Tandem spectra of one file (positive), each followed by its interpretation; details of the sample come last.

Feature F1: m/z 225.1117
85.0645, 4 "C5H9O+"
91.0539, 2 "C7H7+"
93.0696, 2 "C7H9+"
95.0852, 2 "C7H11+"
97.0281, 2 "C5H5O2+"
105.0696, 4 "C8H9+"
107.0488, 5 "C7H7O+"
109.0281, 12 "C6H5O2+"
109.0645, 6 "C7H9O+"
111.0801, 5 "C7H11O+"
113.0593, 45 "C6H9O2+"
119.0852, 4 "C9H11+"
120.0440, 7
123.0800, 6 "C8H11O+"
133.1008, 4 "C10H13+ (C2H4O4 lost)"
137.0594, 4 "C8H9O2+ (C4H8O2 lost)"
137.0957, 5 "C9H13O+ (C3H4O3 lost)"
139.0750, 15 "C8H11O2+ (C4H6O2 lost)"
147.0800, 6 "C10H11O+ (C2H6O3 lost)"
149.0957, 2 "C10H13O+ (C2H4O3 lost)"
151.0748, 3 "C9H11O2+ (C3H6O2 lost)"
152.0827, 5 "C9H12O2+•"
161.0956, 9 "C11H13O+ (CH2O2 + H2O lost)"
163.0722, 16
165.0904, 19 "C10H13O2+ (C2H4O2 lost)"
167.0697, 6 "C9H11O3+ (C3H6O lost)"
171.0799, 4 "C12H11O+ (3 H2O lost)"
175.0748, 2 "C11H11O2+ (CH6O2 lost)"
179.1060, 11 "C11H15O2+ (CH2O2 lost)"
180.1000, 3
183.1013, 3 "C10H15O3+ (C2H2O lost)"
184.0960, 6
189.0905, 10 "C12H13O2+ (2 H2O lost)"
207.0642, 4
207.1008, 14 "C12H15O3+ (H2O lost)"
225.1113, 100 "C12H17O4+ (precursor)"
Assignment: Composition C12H17O4+; not identified further. Estimated probability 1.00. Retention time: 3.7 min.

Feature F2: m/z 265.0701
69.0697, 6 "C5H9+"
81.0697, 7 "C6H9+"
83.0489, 6 "C5H7O+"
93.0697, 6 "C7H9+"
95.0853, 5
107.0852, 6
119.0852, 5 "C9H11+"
135.0801, 10 "C9H11O+"
139.0386, 14 "C7H7O3+"
139.0750, 8
147.0800, 6 "C10H11O+"
163.0748, 16 "C10H11O2+"
167.0699, 7 "C9H11O3+ (C4H2O3 lost)"
168.0776, 70
175.0749, 48 "C11H11O2+ (C2H2O4 lost)"
181.0855, 6 "C10H13O3+ (C3O3 lost)"
187.1110, 8
191.0697, 64 "C11H11O3+ (C2H2O3 lost)"
192.0732, 7
201.1268, 6
203.0697, 59 "C12H11O3+ (CH2O3 lost)"
203.1058, 10
204.0737, 5
205.0493, 5 "C11H9O4+ (C2H4O2 lost)"
205.0850, 8
205.1214, 15
209.0802, 10 "C11H13O4+ (C2O2 lost)"
219.0646, 100 "C12H11O4+ (CH2O2 lost)"
220.0679, 18
221.0810, 14 "C12H13O4+ (CO2 lost)"
223.1317, 7
229.1217, 10
247.0595, 47 "C13H11O5+ (H2O lost)"
247.1324, 14
247.1687, 5
265.0701, 49 "C13H13O6+ (precursor)"
Assignment: C13H13O6+; most likely C13H12O6 as [M+H]+. No structure assigned. Estimated probability 0.82. Retention time: 3.7 min.

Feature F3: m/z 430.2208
86.0962, 5 "C5H12N+"
105.0695, 4 "C8H9+"
121.0644, 28 "C8H9O+"
122.0596, 5 "C7H8NO+"
131.0852, 5 "C10H11+"
136.0753, 15 "C8H10NO+"
146.0595, 4 "C9H8NO+"
147.0799, 8 "C10H11O+"
148.0751, 19 "C9H10NO+"
159.1163, 100 "C12H15+"
160.1198, 8
162.0544, 49 "C9H8NO2+"
164.0700, 54 "C9H10NO2+"
177.1268, 6 "C12H17O+"
188.0693, 5 "C11H10NO2+"
190.0857, 67 "C11H12NO2+"
191.0696, 9 "C11H11O3+"
191.0888, 4
208.0962, 64 "C11H14NO3+"
209.0996, 5
214.1063, 4 "C10H16NO4+"
216.1223, 5 "C10H18NO4+"
237.0864, 6
257.0801, 5 "C15H13O4+"
260.1486, 18 "C12H22NO5+"
298.1791, 100 "C19H24NO2+"
299.1826, 14
305.1009, 4 "C16H17O6+"
312.1947, 24 "C20H26NO2+"
329.1443, 8
336.0851, 6
340.1895, 88 "C21H26NO3+ (C3H6O3 lost)"
341.1927, 13
368.1846, 27 "C22H26NO4+ (C2H6O2 lost)"
394.1996, 7 "C24H28NO4+ (2 H2O lost)"
412.2103, 10 "C24H30NO5+ (H2O lost)"
Assignment: Composition C24H32NO6+; not identified further. Estimated probability 0.96. Retention time: 3.8 min.

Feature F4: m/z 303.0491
171.0548, 4
203.0696, 9 "C12H11O3+ (C3O4 lost)"
231.0644, 100 "C13H11O4+ (C2O3 lost)"
232.0678, 8
257.0436, 37 "C14H9O5+ (CH2O2 lost)"
259.0594, 7 "C14H11O5+ (CO2 lost)"
275.0540, 8 "C14H11O6+ (CO lost)"
303.0486, 66 "C15H11O7+ (precursor)"
Assignment: Composition C15H11O7+; not identified further. Possibly formed in the source. Estimated probability 1.00. Retention time: 3.8 min.

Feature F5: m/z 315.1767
163.0721, 100 "C6H7N6+"
177.0878, 17
207.0983, 6
209.1139, 8 "C8H13N6O+"
239.1244, 16 "C9H15N6O2+ (C3H8O2 lost)"
Assignment: Composition C12H23N6O4+; not identified further. This ion alone may not settle the call. Estimated probability 0.93. Retention time: 3.8 min.

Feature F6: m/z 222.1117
58.0652, 34 "C3H8N+"
67.0542, 23 "C5H7+"
79.0540, 14 "C6H7+"
81.0697, 14 "C6H9+"
82.0649, 45 "C5H8N+"
91.0540, 18 "C7H7+"
93.0696, 14 "C7H9+"
94.0649, 16 "C6H8N+"
95.0489, 24 "C6H7O+"
97.0281, 14 "C5H5O2+"
105.0696, 14 "C8H9+"
107.0488, 13 "C7H7O+"
107.0852, 16 "C8H11+"
109.0281, 39 "C6H5O2+"
110.0597, 50 "C6H8NO+"
113.0593, 19 "C6H9O2+"
115.0751, 18 "C6H11O2+"
117.0695, 13 "C9H9+"
119.0488, 41 "C8H7O+"
119.0852, 17 "C9H11+"
120.0806, 13 "C8H10N+"
138.0545, 89 "C7H8NO2+ (C5H8O lost)"
145.0644, 41 "C10H9O+ (C2H7NO2 lost)"
145.1008, 15 "C11H13+ (CH3NO3 lost)"
147.0800, 14 "C10H11O+ (C2H5NO2 lost)"
148.1114, 30 "C10H14N+ (C2H2O3 lost)"
149.0230, 35 "C8H5O3+ (C4H11N lost)"
149.0957, 15 "C10H13O+ (C2H3NO2 lost)"
161.1320, 19
163.0748, 33 "C10H11O2+ (C2H5NO lost)"
173.0593, 34 "C11H9O2+ (CH7NO lost)"
178.1221, 38 "C11H16NO+ (CO2 lost)"
191.0697, 52 "C11H11O3+ (CH5N lost)"
191.1059, 34
194.1171, 84 "C11H16NO2+ (CO lost)"
222.1117, 100 "C12H16NO3+ (precursor)"
Assignment: Composition C12H16NO3+; not identified further. Estimated probability 0.99. Retention time: 3.8 min.

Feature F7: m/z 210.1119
120.0804, 4 "C8H10N+ (C3H6O3 lost)"
150.0909, 38 "C9H12NO+ (C2H4O2 lost)"
164.1064, 100 "C10H14NO+ (CH2O2 lost)"
165.1099, 6
182.1170, 14 "C10H16NO2+ (CO lost)"
Assignment: Composition C11H16NO3+; not identified further. Estimated probability 1.00. Retention time: 3.8 min.

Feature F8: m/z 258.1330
97.0282, 5 "C5H5O2+"
109.0281, 14 "C6H5O2+"
112.0753, 5 "C6H10NO+"
127.0750, 5 "C7H11O2+"
145.0643, 13 "C10H9O+"
163.0746, 19 "C10H11O2+ (C2H9NO3 lost)"
169.0642, 8 "C12H9O+ (H11NO4 lost)"
173.0592, 21 "C11H9O2+ (CH11NO3 lost)"
175.0747, 7 "C11H11O2+ (CH9NO3 lost)"
187.0747, 5 "C12H11O2+ (H9NO3 lost)"
191.0697, 100 "C11H11O3+ (CH9NO2 lost)"
192.0732, 6
197.0591, 8
198.0662, 7
201.0904, 13
203.0698, 18
203.1060, 9
209.0802, 42 "C11H13O4+ (CH7NO lost)"
211.0747, 12
212.0787, 5
213.0902, 9
214.0621, 5
215.0689, 5
223.0957, 41 "C12H15O4+ (H2O + NH3 lost)"
225.0541, 5
227.0905, 5 "C11H15O5+ (CH5N lost)"
229.0852, 20
230.0887, 6
231.0646, 36
231.0990, 6
239.0693, 10
239.1427, 6
241.0847, 16
241.1065, 13 "C12H17O5+ (NH3 lost)"
242.0563, 5
243.0629, 5
Assignment: Composition C12H20NO5+; not identified further. Estimated probability 0.91. Retention time: 3.8 min.

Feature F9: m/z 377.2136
107.0852, 4 "C8H11+"
123.0437, 5
163.0722, 41 "C6H7N6+"
177.0878, 100 "C7H9N6+"
207.0983, 88 "C8H11N6O+"
208.1018, 4
239.1244, 13
253.1397, 5 "C9H21N2O6+"
269.1349, 15
283.1506, 20 "C11H19N6O3+ (C3H10O3 lost)"
Assignment: Level 2: C14H28N6O6 | [M+H]+ | COCN(CO)c1nc(N(COC)COC)nc(N(COC)COC)n1. Retention time: 3.8 min.

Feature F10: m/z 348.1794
68.9970, 8 "C3HO2+"
81.0696, 12 "C6H9+"
84.0442, 17 "C4H6NO+"
95.0852, 7 "C7H11+"
102.0547, 23 "C4H8NO2+"
105.0695, 11 "C8H9+"
109.1009, 10 "C8H13+"
119.0852, 12 "C9H11+"
121.1008, 12
123.0436, 8 "C7H7O2+"
123.1165, 9 "C9H15+"
126.0182, 15 "C5H4NO3+"
131.0852, 14 "C10H11+"
144.0287, 14 "C5H6NO4+"
145.1008, 9 "C11H13+"
147.1163, 9 "C11H15+"
152.0338, 44 "C7H6NO3+"
159.1163, 14 "C12H15+"
161.1320, 23 "C12H17+"
163.0723, 7
170.0442, 22 "C7H8NO4+"
179.1425, 13 "C12H19O+"
188.0548, 98 "C7H10NO5+"
189.1633, 7 "C14H21+"
205.1217, 10 "C13H17O2+"
257.0799, 8
258.1481, 18 "C16H20NO2+ (C3H6O3 lost)"
286.1429, 16 "C17H20NO3+ (C2H6O2 lost)"
302.1741, 29 "C18H24NO3+ (CH2O2 lost)"
303.0581, 9
304.1536, 20 "C17H22NO4+ (C2H4O lost)"
320.1844, 10 "C18H26NO4+ (CO lost)"
329.2101, 8
330.0636, 10
330.1689, 11 "C19H24NO4+ (H2O lost)"
348.1796, 100 "C19H26NO5+ (precursor)"
Assignment: C19H26NO5+; most likely C19H25NO5 as [M+H]+. No structure assigned. Estimated probability 0.96. Retention time: 3.8 min.

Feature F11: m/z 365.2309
81.0697, 17 "C6H9+"
95.0489, 34 "C6H7O+"
95.0853, 16 "C7H11+"
105.0696, 18 "C8H9+"
107.0852, 13 "C8H11+"
109.1009, 46 "C8H13+"
119.0852, 38 "C9H11+"
121.1008, 50
123.0437, 56 "C7H7O2+"
127.1114, 13 "C8H15O+"
133.1008, 22 "C10H13+"
140.0702, 23
141.0542, 45 "C7H9O3+"
145.1008, 24 "C11H13+"
147.1164, 34 "C11H15+"
159.1163, 11 "C12H15+"
185.0959, 9 "C13H13O+"
187.1477, 25 "C14H19+"
189.1633, 89 "C14H21+"
201.1632, 12 "C15H21+"
203.1060, 13 "C13H15O2+"
207.1738, 11 "C14H23O+"
221.1164, 30 "C13H17O3+"
225.1266, 15
231.1373, 11 "C15H19O2+"
243.1373, 18
249.1474, 13 "C15H21O3+"
293.1891, 14 "C21H25O+ (H8O4 lost)"
303.0626, 14
305.0421, 53
311.1995, 32 "C21H27O2+ (3 H2O lost)"
319.0589, 40
329.2100, 100 "C21H29O3+ (2 H2O lost)"
330.2136, 15
346.2371, 9
347.2195, 48 "C21H31O4+ (H2O lost)"
Assignment: Composition C21H33O5+; not identified further. Estimated probability 1.00. Retention time: 3.9 min.

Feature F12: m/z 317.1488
120.0804, 15 "C8H10N+"
148.0752, 100 "C9H10NO+"
149.0787, 4
256.0596, 7
257.0797, 5 "C15H13O4+ (C2H8N2 lost)"
299.1380, 12 "C17H19N2O3+ (H2O lost)"
Assignment: Best ion formula, uncertain: C17H21N2O4+. Estimated probability 0.81. Retention time: 3.9 min.

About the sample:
Organism or sample type: Alternaria
Instrument: Q Exactive
Preparation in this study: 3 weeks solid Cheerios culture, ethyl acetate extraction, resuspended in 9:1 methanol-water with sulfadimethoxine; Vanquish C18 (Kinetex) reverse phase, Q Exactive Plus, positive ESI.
Time: 3 weeks
Extract: ethyl acetate
Method: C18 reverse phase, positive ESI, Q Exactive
Material: fungal culture extract
Title: Chemical and Genetic Fungal Diversity
Tags: LCMS, ALTERNARIA
